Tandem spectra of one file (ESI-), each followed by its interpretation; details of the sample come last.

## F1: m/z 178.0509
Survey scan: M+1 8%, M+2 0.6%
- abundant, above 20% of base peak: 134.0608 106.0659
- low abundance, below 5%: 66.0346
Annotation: C9H8NO3-; most likely C9H9NO3 as [M-H]-. No structure assigned. It comes off at 8.7 min. Collision energy 35.
Annotated peaks: 106.0659: C7H8N- (loss of C2O3); 134.0608: C8H8NO- (loss of CO2)
Candidates for C9H9NO3 [M-H]-, with the chance of each: 8% 2-propanoylpyridine-4-carboxylic acid, CCC(=O)c1cc(C(=O)O)ccn1; 4% 4-oxo-4-pyridin-2-ylbutanoic acid, O=C(O)CCC(=O)c1ccccn1; 88% not listed

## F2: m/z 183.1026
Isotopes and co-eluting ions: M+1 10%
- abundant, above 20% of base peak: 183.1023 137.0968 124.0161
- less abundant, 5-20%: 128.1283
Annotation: Composition C10H15O3-; not identified further. It comes off at 9.0 min. Collision energy 35.
Annotated peaks: 137.0968: C9H13O- (loss of CH2O2); 183.1023: precursor

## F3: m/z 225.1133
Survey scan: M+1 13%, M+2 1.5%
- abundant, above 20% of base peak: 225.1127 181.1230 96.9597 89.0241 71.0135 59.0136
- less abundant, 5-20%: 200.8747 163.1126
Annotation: Composition C12H17O4-; not identified further. It comes off at 9.1 min. Collision energy 35.
Annotated peaks: 59.0136: C2H3O2- (loss of C10H14O2); 71.0135: C3H3O2- (loss of C9H14O2); 89.0241: C3H5O3- (loss of C9H12O); 163.1126: C11H15O- (loss of CH2O3); 181.1230: C11H17O2- (loss of CO2); 225.1127: precursor

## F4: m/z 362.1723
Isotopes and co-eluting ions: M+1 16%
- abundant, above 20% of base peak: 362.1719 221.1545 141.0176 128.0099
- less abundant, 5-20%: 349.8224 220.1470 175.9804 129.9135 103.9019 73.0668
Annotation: Formula C18H25N3O5 ([M-H]-), rings plus double bonds: 8. No structure assigned. It comes off at 9.2 min. Collision energy 35.
Annotated peaks: 128.0099: C3H2N3O3-; 141.0176: C4H3N3O3-•; 220.1470: C14H20O2-•; 221.1545: C14H21O2- (loss of C4H3N3O3); 362.1719: precursor

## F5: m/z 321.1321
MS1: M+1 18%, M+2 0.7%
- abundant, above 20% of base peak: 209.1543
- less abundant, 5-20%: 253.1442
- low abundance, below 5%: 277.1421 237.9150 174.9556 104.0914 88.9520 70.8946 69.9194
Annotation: C15H22NaO6-; most likely C14H22O4 as [M-H+HCOONa]-. No structure assigned. Another ion of the same compound would help confirm this. It comes off at 9.3 min. Collision energy 35.
Annotated peaks: 209.1543: C13H21O2- (loss of C2HNaO4); 253.1442: C14H21O4- (loss of CHNaO2); 277.1421: C14H22NaO4- (loss of CO2)

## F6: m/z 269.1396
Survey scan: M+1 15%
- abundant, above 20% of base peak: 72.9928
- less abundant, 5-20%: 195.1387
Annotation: C14H21O5-; most likely C14H22O5 as [M-H]-. No structure assigned. It comes off at 9.4 min. Collision energy 35.
Annotated peaks: 72.9928: C2HO3- (loss of C12H20O2); 195.1387: C12H19O2- (loss of C2H2O3)
Candidates for C14H22O5 [M-H]-, with the chance of each: 25% O=C(O)C(O)C(C(=O)O)C12CCCCC1CCCC2; 75% not listed

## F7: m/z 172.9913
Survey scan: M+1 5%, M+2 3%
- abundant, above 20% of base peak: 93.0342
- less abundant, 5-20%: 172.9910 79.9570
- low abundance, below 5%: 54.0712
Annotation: C6H5O4S-; most likely C6H6O4S as [M-H]-. No structure assigned. It comes off at 9.5 min. Collision energy 35.
Annotated peaks: 93.0342: C6H5O- (loss of SO3); 172.9910: precursor
Candidates for C6H6O4S [M-H]-, with the chance of each: 30% O-phenolsulfonic acid, O=S(=O)(O)c1ccccc1O; 22% Phenylsulfate, O=S(=O)(O)Oc1ccccc1; 13% m-Phenolsulfonic acid, O=S(=O)(O)c1cccc(O)c1; 35% not listed

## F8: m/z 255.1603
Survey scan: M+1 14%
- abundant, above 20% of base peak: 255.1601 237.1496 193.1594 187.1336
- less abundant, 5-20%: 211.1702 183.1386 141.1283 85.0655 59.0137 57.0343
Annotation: C14H23O4-; most likely C14H24O4 as [M-H]-. No structure assigned. Class: Fatty Acyls. It comes off at 9.7 min. Collision energy 35.
Annotated peaks: 57.0343: C3H5O- (loss of C11H18O3); 59.0137: C2H3O2- (loss of C12H20O2); 85.0655: C5H9O- (loss of C9H14O3); 141.1283: C9H17O- (loss of C5H6O3); 183.1386: C11H19O2- (loss of C3H4O2); 187.1336: C10H19O3- (loss of C4H4O); 193.1594: C13H21O- (loss of CH2O3); 211.1702: C13H23O2- (loss of CO2); 237.1496: C14H21O3- (loss of H2O); 255.1601: precursor

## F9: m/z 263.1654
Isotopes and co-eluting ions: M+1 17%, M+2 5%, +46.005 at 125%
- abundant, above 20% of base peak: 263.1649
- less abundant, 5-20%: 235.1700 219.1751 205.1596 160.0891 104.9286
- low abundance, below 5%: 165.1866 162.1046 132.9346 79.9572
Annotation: C16H23O3-; most likely C16H24O3 as [M-H]-. No structure assigned. It comes off at 9.7 min. Collision energy 35.
Annotated peaks: 160.0891: C11H12O-•; 162.1046: C11H14O-•; 205.1596: C14H21O- (loss of C2H2O2); 219.1751: C15H23O- (loss of CO2); 235.1700: C15H23O2- (loss of CO); 263.1649: precursor
Candidates for C16H24O3 [M-H]-, with the chance of each: 18% 2-(3,5-ditert-butyl-4-hydroxyphenyl)acetic acid, CC(C)(C)c1cc(CC(=O)O)cc(C(C)(C)C)c1O; 3% (3,5-ditert-butylphenyl)methyl hydrogen carbonate, CC(C)(C)c1cc(COC(=O)O)cc(C(C)(C)C)c1; 79% not listed

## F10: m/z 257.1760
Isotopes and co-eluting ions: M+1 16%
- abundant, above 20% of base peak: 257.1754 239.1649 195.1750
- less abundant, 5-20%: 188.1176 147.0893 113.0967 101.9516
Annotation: C14H25O4-; most likely C14H26O4 as [M-H]-. No structure assigned. Class: Fatty Acyls. It comes off at 9.9 min. Collision energy 35.
Annotated peaks: 113.0967: C7H13O- (loss of C7H12O3); 195.1750: C13H23O- (loss of CH2O3); 239.1649: C14H23O3- (loss of H2O); 257.1754: precursor
Candidates for C14H26O4 [M-H]-, with the chance of each: 16% Tetradecanedioic acid, O=C(O)CCCCCCCCCCCCC(=O)O; 84% not listed

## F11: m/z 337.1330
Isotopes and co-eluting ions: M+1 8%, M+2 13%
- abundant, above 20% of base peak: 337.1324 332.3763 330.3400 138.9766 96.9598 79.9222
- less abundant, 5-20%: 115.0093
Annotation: Unassigned. It comes off at 10.0 min. Collision energy 35.

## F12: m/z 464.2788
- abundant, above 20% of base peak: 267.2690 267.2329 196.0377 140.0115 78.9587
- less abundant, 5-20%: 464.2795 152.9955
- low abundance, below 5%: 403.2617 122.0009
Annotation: Composition C22H43NO7P-; not identified further. Class: Glycerophospholipids. It comes off at 11.0 min. Collision energy 35.
Annotated peaks: 78.9587: O3P-; 122.0009: C2H5NO3P-; 140.0115: C2H7NO4P-; 152.9955: C3H6O5P-; 196.0377: C5H11NO5P-; 267.2329: C17H31O2- (loss of C5H12NO5P); 267.2690: C18H35O- (loss of C4H8NO6P); 464.2795: precursor

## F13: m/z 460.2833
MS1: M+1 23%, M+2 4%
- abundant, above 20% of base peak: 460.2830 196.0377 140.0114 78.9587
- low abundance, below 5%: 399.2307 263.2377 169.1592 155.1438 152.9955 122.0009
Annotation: Composition C23H43NO6P-; not identified further. Class: Glycerophospholipids. It comes off at 11.2 min. Collision energy 35.
Annotated peaks: 78.9587: O3P-; 140.0114: C2H7NO4P-; 152.9955: C3H6O5P-; 155.1438: C10H19O-; 196.0377: C5H11NO5P-; 460.2830: precursor

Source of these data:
Organism or sample type: Homo sapiens
Instrument: Thermo Fusion Tribrid Orbitrap
This injection: treatment: none (non-IBD control); material: colon biopsy; clinical group: non-IBD control; chromatography: Reversed phase; ACQUITY UPLC CSH C18 (100 x 1 mm, 1.7 um); factor: Control; sample source: Biopsy
Dataset: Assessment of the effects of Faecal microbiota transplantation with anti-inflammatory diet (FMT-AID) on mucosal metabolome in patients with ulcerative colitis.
